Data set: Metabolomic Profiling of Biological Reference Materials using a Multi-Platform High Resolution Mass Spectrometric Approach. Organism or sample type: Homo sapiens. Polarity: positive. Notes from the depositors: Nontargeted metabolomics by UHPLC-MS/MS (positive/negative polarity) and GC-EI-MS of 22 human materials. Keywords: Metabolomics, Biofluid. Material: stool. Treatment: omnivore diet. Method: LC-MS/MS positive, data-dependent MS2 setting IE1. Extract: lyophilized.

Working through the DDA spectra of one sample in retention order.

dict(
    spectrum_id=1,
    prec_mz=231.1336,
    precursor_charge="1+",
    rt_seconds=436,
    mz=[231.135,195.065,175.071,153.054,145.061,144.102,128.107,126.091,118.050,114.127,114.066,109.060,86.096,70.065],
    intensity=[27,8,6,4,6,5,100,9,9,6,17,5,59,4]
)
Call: Ion formula C10H19N2O4+; adduct and structure open. Estimated probability 1.00.
Ranked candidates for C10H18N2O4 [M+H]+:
13% 2-[[(2S)-2-acetamido-4-methylpentanoyl]amino]acetic acid, CC(=O)NC(CC(C)C)C(=O)NCC(=O)O
87% none of these
Peak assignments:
70.065 C4H8N+ (loss of C6H11NO4)
86.096 C5H12N+ (loss of C5H7NO4)
109.060 C2H9N2O3+ (loss of C8H10O)
114.127 C7H16N+ (loss of C3H3NO4)
118.050 C4H8NO3+ (loss of C6H11NO)
126.091 C7H12NO+ (loss of C3H7NO3)
128.107 C7H14NO+ (loss of C3H5NO3)
144.102 C7H14NO2+ (loss of C3H5NO2)
145.061 C5H9N2O3+ (loss of C5H10O)
153.054 C8H9O3+ (loss of C2H10N2O)
175.071 C6H11N2O4+ (loss of C4H8)
231.135 precursor

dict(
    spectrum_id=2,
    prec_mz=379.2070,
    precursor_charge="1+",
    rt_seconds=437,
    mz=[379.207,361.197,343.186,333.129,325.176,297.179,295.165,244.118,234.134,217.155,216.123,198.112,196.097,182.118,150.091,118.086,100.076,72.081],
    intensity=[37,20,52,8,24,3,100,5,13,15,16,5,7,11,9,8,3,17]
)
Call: Likely formula C16H30N2O8 ([M+H]+, ion C16H31N2O8+). Estimated probability 0.96.
Ranked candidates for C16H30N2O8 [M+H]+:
15% CC(C)C(NC(=O)C(NCC(=O)C(O)C(O)C(O)CO)C(C)C)C(=O)O (in silico)
4% CC(C)C(NC(=O)C(NCC1(O)OCC(O)C(O)C1O)C(C)C)C(=O)O (in silico)
81% none of these
Peak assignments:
72.081 C4H10N+
118.086 C5H12NO2+
150.091 C9H12NO+
182.118 C10H16NO2+ (loss of C6H15NO6)
196.097 C10H14NO3+ (loss of C6H17NO5)
198.112 C10H16NO3+ (loss of C6H15NO5)
216.123 C10H18NO4+ (loss of C6H13NO4)
217.155 C10H21N2O3+ (loss of C6H10O5)
234.134 C10H20NO5+ (loss of C6H11NO3)
244.118 C11H18NO5+ (loss of C5H13NO3)
295.165 C15H23N2O4+ (loss of CH8O4)
325.176 C16H25N2O5+ (loss of 3 H2O)
343.186 C16H27N2O6+ (loss of 2 H2O)
361.197 C16H29N2O7+ (loss of H2O)
379.207 precursor

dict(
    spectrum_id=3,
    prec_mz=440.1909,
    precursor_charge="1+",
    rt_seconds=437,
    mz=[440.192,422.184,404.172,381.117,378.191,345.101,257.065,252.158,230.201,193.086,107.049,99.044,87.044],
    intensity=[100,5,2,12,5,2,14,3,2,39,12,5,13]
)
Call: Tentative composition C21H30NO9+. Estimated probability 0.84.
Peak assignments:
87.044 C4H7O2+
99.044 C5H7O2+
107.049 C7H7O+
193.086 C11H13O3+
257.065 C11H13O7+ (loss of C10H17NO2)
378.191 C20H28NO6+ (loss of CH2O3)
381.117 C18H21O9+ (loss of C3H9N)
440.192 precursor

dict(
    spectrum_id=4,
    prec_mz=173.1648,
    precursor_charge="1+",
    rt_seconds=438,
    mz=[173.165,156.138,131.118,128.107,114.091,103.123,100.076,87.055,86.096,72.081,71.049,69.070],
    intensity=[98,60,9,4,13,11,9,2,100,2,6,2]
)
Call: Likely formula C9H20N2O ([M+H]+, ion C9H21N2O+). Likely class: Carboximidic acids and derivatives. Estimated probability 0.98.
Ranked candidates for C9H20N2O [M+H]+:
11% N-(5-aminopentyl)butanamide, CCCC(=O)NCCCCCN (in silico)
5% N-(5-aminopentyl)-2-methylpropanamide, CC(C)C(=O)NCCCCCN
84% none of these
Peak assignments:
71.049 C4H7O+ (loss of C5H14N2)
86.096 C5H12N+ (loss of C4H9NO)
100.076 C5H10NO+ (loss of C4H11N)
103.123 C5H15N2+ (loss of C4H6O)
114.091 C6H12NO+ (loss of C3H9N)
128.107 C7H14NO+ (loss of C2H7N)
131.118 C6H15N2O+ (loss of C3H6)
156.138 C9H18NO+ (loss of NH3)
173.165 precursor

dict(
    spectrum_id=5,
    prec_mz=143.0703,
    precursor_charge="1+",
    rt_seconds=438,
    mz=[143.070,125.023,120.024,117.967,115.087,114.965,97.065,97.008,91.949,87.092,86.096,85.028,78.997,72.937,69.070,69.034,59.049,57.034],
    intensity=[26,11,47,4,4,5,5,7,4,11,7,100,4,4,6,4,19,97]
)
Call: Ion formula C7H11O3+; adduct and structure open. Estimated probability 0.99.
Peak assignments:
57.034 C3H5O+ (loss of C4H6O2)
59.049 C3H7O+ (loss of C4H4O2)
69.034 C4H5O+ (loss of C3H6O2)
69.070 C5H9+ (loss of C2H2O3)
85.028 C4H5O2+ (loss of C3H6O)
97.065 C6H9O+ (loss of CH2O2)
143.070 precursor

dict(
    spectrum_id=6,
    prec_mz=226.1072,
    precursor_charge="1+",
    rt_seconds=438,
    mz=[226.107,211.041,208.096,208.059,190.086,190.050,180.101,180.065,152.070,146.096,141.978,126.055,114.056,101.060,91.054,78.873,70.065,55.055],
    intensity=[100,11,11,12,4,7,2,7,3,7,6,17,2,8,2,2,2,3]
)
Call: Ion formula C11H16NO4+; adduct and structure open. Estimated probability 0.97.
Ranked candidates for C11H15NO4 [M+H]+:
8% 5-(3-hydroxy-2-methyl-4-oxo-1-pyridinyl)pentanoic acid, Cc1c(O)c(=O)ccn1CCCCC(=O)O
3% Cc1c(O)c(=O)ccn1C1CCC(CO)O1
89% none of these
Peak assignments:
55.055 C4H7+ (loss of C7H9NO4)
70.065 C4H8N+ (loss of C7H8O4)
91.054 C7H7+ (loss of C4H9NO4)
101.060 C5H9O2+ (loss of C6H7NO2)
126.055 C6H8NO2+ (loss of C5H8O2)
146.096 C10H12N+ (loss of CH4O4)
152.070 C8H10NO2+ (loss of C3H6O2)
180.065 C9H10NO3+ (loss of C2H6O)
180.101 C10H14NO2+ (loss of CH2O2)
190.086 C11H12NO2+ (loss of 2 H2O)
208.096 C11H14NO3+ (loss of H2O)
226.107 precursor

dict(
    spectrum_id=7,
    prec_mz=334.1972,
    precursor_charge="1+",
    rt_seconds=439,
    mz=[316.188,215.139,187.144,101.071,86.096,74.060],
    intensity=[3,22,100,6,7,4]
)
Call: Likely formula C14H27N3O6 ([M+H]+, ion C14H28N3O6+). Likely class: Polypeptides. Estimated probability 0.99.
Ranked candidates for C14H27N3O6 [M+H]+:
19% Thr-Leu-Thr, CC(C)CC(NC(=O)C(N)C(C)O)C(=O)NC(C(=O)O)C(C)O
11% Thr-Ile-Thr, CCC(C)C(NC(=O)C(N)C(C)O)C(=O)NC(C(=O)O)C(C)O
70% none of these
Peak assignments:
74.060 C3H8NO+
86.096 C5H12N+
101.071 C4H9N2O+
187.144 C9H19N2O2+ (loss of C5H9NO4)
215.139 C10H19N2O3+ (loss of C4H9NO3)

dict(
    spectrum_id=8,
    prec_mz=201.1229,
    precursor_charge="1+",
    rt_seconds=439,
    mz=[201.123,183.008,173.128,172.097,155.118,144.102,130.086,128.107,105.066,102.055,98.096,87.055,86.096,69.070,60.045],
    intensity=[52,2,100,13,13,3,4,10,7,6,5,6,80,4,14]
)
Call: Ion formula C9H17N2O3+; adduct and structure open. Estimated probability 0.98.
Ranked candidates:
29% Cyclo-(Ile-Ser), CCC(C)C1NC(=O)C(CO)NC1=O as [M+H]+
23% Ser-Ile, CCC(C)C(NC(=O)C(N)CO)C(=O)O as [M+H-H2O]+
11% CC(C)CC1N=C(O)C(CO)N=C1O as [M+H]+
37% none of these
Peak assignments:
60.045 C2H6NO+ (loss of C7H11NO2)
86.096 C5H12N+ (loss of C4H5NO3)
87.055 C3H7N2O+ (loss of C6H10O2)
98.096 C6H12N+ (loss of C3H5NO3)
102.055 C4H8NO2+ (loss of C5H9NO)
105.066 C3H9N2O2+ (loss of C6H8O)
128.107 C7H14NO+ (loss of C2H3NO2)
130.086 C6H12NO2+ (loss of C3H5NO)
155.118 C8H15N2O+ (loss of CH2O2)
172.097 C8H14NO3+ (loss of CH3N)
173.128 C8H17N2O2+ (loss of CO)
201.123 precursor

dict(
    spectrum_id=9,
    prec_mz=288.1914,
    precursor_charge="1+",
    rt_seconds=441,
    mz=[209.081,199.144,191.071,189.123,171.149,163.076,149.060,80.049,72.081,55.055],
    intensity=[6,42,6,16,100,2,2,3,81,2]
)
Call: Likely formula C13H25N3O4 ([M+H]+, ion C13H26N3O4+). Estimated probability 0.96.
Ranked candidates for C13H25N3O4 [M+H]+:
27% Val-Val-Ala, CC(NC(=O)C(NC(=O)C(N)C(C)C)C(C)C)C(=O)O
7% Val-Ala-Val, CC(NC(=O)C(N)C(C)C)C(=O)NC(C(=O)O)C(C)C
66% none of these
Peak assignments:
72.081 C4H10N+
171.149 C9H19N2O+ (loss of C4H7NO3)
189.123 C8H17N2O3+ (loss of C5H9NO)
199.144 C10H19N2O2+ (loss of C3H7NO2)

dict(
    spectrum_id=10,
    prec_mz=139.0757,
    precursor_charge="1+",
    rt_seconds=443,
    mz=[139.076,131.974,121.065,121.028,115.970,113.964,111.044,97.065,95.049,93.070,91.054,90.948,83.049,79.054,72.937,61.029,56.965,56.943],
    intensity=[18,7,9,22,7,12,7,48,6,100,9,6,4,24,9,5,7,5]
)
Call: Ion formula C8H11O2+; adduct and structure open. Estimated probability 0.99.
Peak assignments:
61.029 C2H5O2+ (loss of C6H6)
79.054 C6H7+ (loss of C2H4O2)
91.054 C7H7+ (loss of CH4O2)
93.070 C7H9+ (loss of CH2O2)
95.049 C6H7O+ (loss of C2H4O)
97.065 C6H9O+ (loss of C2H2O)
111.044 C6H7O2+ (loss of C2H4)
121.065 C8H9O+ (loss of H2O)
139.076 precursor

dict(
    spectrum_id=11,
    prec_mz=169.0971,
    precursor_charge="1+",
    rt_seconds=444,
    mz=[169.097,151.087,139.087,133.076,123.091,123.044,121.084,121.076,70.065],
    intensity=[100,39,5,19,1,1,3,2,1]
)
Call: Ion formula C8H13N2O2+; adduct and structure open. Possibly formed in the source. Estimated probability 1.00.
Peak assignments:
121.076 C7H9N2+ (loss of CH4O2)
133.076 C8H9N2+ (loss of 2 H2O)
139.087 C7H11N2O+ (loss of CH2O)
151.087 C8H11N2O+ (loss of H2O)
169.097 precursor

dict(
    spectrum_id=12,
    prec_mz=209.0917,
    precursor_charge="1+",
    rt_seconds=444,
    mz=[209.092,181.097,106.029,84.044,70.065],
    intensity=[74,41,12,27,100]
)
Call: Ion formula C10H13N2O3+; adduct and structure open. Estimated probability 1.00.
Ranked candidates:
21% 1,7-diazatricyclo[7.3.0.03,7]dodecane-2,6,8-trione, O=C1C2CCC(=O)N2C(=O)C2CCCN12 as [M+H]+
10% Cyclo(Pro-Glu), O=C(O)CCC1NC(=O)C2CCCN2C1=O as [M+H-H2O]+
6% PyroGlu-Pro, O=C1CCC(C(=O)N2CCCC2C(=O)O)N1 as [M+H-H2O]+
63% none of these
Peak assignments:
70.065 C4H8N+ (loss of C6H5NO3)
84.044 C4H6NO+ (loss of C6H7NO2)
106.029 C6H4NO+ (loss of C4H9NO2)
181.097 C9H13N2O2+ (loss of CO)
209.092 precursor

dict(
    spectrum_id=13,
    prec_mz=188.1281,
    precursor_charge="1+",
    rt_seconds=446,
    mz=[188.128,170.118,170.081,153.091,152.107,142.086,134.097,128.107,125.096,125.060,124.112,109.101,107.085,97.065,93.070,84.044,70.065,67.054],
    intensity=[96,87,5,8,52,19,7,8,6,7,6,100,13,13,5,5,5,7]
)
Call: Ion formula C9H18NO3+; adduct and structure open. Estimated probability 0.99.
Peak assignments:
67.054 C5H7+ (loss of C4H11NO3)
70.065 C4H8N+ (loss of C5H10O3)
84.044 C4H6NO+ (loss of C5H12O2)
93.070 C7H9+ (loss of C2H9NO3)
97.065 C6H9O+ (loss of C3H9NO2)
107.085 C8H11+ (loss of CH7NO3)
109.101 C8H13+ (loss of CH5NO3)
124.112 C8H14N+ (loss of CH2O2 + H2O)
125.060 C7H9O2+ (loss of C2H9NO)
125.096 C8H13O+ (loss of CH5NO2)
128.107 C7H14NO+ (loss of C2H4O2)
134.097 C9H12N+ (loss of 3 H2O)
142.086 C7H12NO2+ (loss of C2H6O)
152.107 C9H14NO+ (loss of 2 H2O)
153.091 C9H13O2+ (loss of H2O + NH3)
170.118 C9H16NO2+ (loss of H2O)
188.128 precursor

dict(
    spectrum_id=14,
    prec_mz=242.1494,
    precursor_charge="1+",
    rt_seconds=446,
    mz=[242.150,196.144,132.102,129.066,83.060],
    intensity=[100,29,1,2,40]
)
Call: Likely formula C11H19N3O3 ([M+H]+, ion C11H20N3O3+). Likely class: Carboxylic acids and derivatives. Estimated probability 0.88.
Ranked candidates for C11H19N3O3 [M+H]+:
10% CCC(C)C(NC(=O)C1CCC(N)=N1)C(=O)O (in silico)
9% CC(C)CC(NC(=O)C1CCC(N)=N1)C(=O)O (in silico)
81% none of these
Peak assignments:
83.060 C4H7N2+ (loss of C7H13NO3)
129.066 C5H9N2O2+ (loss of C6H11NO)
196.144 C10H18N3O+ (loss of CH2O2)
242.150 precursor

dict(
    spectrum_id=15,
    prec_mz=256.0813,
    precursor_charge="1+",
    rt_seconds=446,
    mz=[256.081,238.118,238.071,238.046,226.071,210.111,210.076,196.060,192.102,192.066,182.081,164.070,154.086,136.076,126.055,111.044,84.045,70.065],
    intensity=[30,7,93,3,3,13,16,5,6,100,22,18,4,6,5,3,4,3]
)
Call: Ion formula C11H14NO6+; adduct and structure open. Likely class: Carboxylic acids and derivatives. Estimated probability 0.99.
Peak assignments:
126.055 C6H8NO2+ (loss of C5H6O4)
136.076 C8H10NO+ (loss of C3H4O5)
164.070 C9H10NO2+ (loss of C2H4O4)
182.081 C9H12NO3+ (loss of C2H2O3)
192.066 C10H10NO3+ (loss of CH2O2 + H2O)
196.060 C9H10NO4+ (loss of C2H4O2)
210.076 C10H12NO4+ (loss of CH2O2)
238.071 C11H12NO5+ (loss of H2O)
256.081 precursor

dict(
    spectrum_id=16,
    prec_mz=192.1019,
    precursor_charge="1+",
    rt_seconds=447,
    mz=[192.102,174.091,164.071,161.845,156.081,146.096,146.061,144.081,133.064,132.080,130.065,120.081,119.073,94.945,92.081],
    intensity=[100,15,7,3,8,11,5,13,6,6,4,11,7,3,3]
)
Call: Ion formula C11H14NO2+; adduct and structure open. Estimated probability 1.00.
Peak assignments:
119.073 C8H9N+•
120.081 C8H10N+ (loss of C3H4O2)
130.065 C9H8N+ (loss of C2H6O2)
132.080 C9H10N+ (loss of C2H4O2)
133.064 C9H9O+ (loss of C2H5NO)
144.081 C10H10N+ (loss of CH4O2)
146.061 C9H8NO+ (loss of C2H6O)
146.096 C10H12N+ (loss of CH2O2)
156.081 C11H10N+ (loss of 2 H2O)
164.071 C9H10NO2+ (loss of C2H4)
174.091 C11H12NO+ (loss of H2O)
192.102 precursor

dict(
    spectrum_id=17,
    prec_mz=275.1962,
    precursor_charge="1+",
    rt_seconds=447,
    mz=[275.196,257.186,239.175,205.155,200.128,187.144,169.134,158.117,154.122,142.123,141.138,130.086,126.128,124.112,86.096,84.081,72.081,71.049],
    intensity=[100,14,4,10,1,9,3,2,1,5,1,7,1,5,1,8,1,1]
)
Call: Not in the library, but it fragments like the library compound (CC(=O)NC(CCCCNCC(C)O)C(=O)O) offset by +28.0313 = +C2H4. 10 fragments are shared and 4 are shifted. Formula C13H26N2O4, [M+H]+. Treat the relationship as a lead only.
Peak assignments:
72.081 C4H10N+
84.081 C5H10N+ (loss of C8H17NO4)
124.112 C8H14N+ (loss of C5H13NO4)
126.128 C8H16N+ (loss of C5H11NO4)
130.086 C6H12NO2+ (loss of C7H15NO2)
141.138 C8H17N2+ (loss of C5H10O4)
142.123 C8H16NO+ (loss of C5H11NO3)
154.122 C9H16NO+ (loss of C4H11NO3)
158.117 C8H16NO2+ (loss of C5H11NO2)
169.134 C9H17N2O+ (loss of C4H10O3)
187.144 C9H19N2O2+ (loss of C4H8O2)
200.128 C10H18NO3+ (loss of C3H9NO)
205.155 C9H21N2O3+ (loss of C4H6O)
239.175 C13H23N2O2+ (loss of 2 H2O)
257.186 C13H25N2O3+ (loss of H2O)
275.196 precursor

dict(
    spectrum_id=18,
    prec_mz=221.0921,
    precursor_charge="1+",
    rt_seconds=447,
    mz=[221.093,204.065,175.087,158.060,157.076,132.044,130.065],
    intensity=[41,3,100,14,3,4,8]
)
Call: Likely formula C11H12N2O3 ([M+H]+, ion C11H13N2O3+). Estimated probability 0.96.
Ranked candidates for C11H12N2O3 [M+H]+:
59% Oxindolylalanine, NC(CC1C(=O)Nc2ccccc21)C(=O)O
4% O=C(O)C1CC2c3ccccc3NOC2N1
4% 2-(3-amino-2-oxo-3,4-dihydro-1H-quinolin-4-yl)acetic acid, NC1C(=O)Nc2ccccc2C1CC(=O)O
3% O=C(O)C1CC2(O)c3ccccc3NC2N1
30% none of these
Peak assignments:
130.065 C9H8N+ (loss of C2H5NO3)
158.060 C10H8NO+ (loss of CH5NO2)
175.087 C10H11N2O+ (loss of CH2O2)
221.093 precursor

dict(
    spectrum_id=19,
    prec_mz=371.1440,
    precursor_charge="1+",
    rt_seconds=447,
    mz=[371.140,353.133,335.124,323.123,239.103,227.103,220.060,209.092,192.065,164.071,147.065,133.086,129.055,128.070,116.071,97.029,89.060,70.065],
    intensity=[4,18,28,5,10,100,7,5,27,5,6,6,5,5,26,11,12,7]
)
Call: Ion formula C16H23N2O8+; adduct and structure open. Estimated probability 1.00.
Peak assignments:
70.065 C4H8N+
89.060 C4H9O2+
97.029 C5H5O2+
116.071 C5H10NO2+
128.070 C6H10NO2+
129.055 C6H9O3+
133.086 C6H13O3+
147.065 C6H11O4+
164.071 C9H10NO2+
192.065 C10H10NO3+ (loss of C6H13NO5)
209.092 C10H13N2O3+ (loss of C6H10O5)
220.060 C11H10NO4+ (loss of C5H13NO4)
227.103 C10H15N2O4+ (loss of C6H8O4)
239.103 C11H15N2O4+ (loss of C5H8O4)
323.123 C15H19N2O6+ (loss of CH4O2)
335.124 C16H19N2O6+ (loss of 2 H2O)
353.133 C16H21N2O7+ (loss of H2O)

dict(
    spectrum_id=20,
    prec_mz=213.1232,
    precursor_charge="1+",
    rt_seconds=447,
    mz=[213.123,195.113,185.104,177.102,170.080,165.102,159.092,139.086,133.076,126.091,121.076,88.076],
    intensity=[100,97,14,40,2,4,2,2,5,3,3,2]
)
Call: Likely formula C10H16N2O3 ([M+H]+, ion C10H17N2O3+). Estimated probability 0.98.
Ranked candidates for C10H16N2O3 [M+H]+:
15% OCCc1cnc(CCO)c(CCO)n1 (in silico)
3% CC(O)c1nc(CCO)cnc1CCO (in silico)
82% none of these
Peak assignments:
133.076 C8H9N2+ (loss of C2H8O3)
165.102 C9H13N2O+ (loss of CH4O2)
177.102 C10H13N2O+ (loss of 2 H2O)
195.113 C10H15N2O2+ (loss of H2O)
213.123 precursor
